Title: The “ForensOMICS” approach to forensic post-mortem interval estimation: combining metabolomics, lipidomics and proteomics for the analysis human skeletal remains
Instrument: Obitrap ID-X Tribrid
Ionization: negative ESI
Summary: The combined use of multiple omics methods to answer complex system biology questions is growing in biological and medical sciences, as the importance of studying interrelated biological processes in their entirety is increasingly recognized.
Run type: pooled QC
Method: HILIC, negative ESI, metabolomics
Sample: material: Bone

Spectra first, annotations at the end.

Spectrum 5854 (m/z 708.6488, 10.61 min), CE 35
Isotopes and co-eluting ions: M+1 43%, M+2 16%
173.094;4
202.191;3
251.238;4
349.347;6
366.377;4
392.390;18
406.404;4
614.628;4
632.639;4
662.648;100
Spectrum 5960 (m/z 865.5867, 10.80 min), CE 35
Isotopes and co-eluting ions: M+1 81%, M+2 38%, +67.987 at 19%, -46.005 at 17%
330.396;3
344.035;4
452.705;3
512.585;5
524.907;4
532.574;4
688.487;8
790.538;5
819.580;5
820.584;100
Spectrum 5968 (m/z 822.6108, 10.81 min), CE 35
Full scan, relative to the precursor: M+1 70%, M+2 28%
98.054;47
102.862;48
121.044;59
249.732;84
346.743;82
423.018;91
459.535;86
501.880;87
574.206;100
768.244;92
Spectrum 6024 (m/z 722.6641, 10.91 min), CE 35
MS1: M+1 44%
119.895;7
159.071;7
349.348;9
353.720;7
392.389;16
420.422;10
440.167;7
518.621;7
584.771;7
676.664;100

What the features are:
5854 (708.6488): Ion C44H86NO5-, likely [M+HCOO]- of C43H85NO3; structure open. Class: Sphingolipids.
5960 (865.5867): No annotation.
5968 (822.6108): Unassigned.
6024 (722.6641): Ion C45H88NO5-, likely [M+HCOO]- of C44H87NO3; structure open. Class: Sphingolipids.
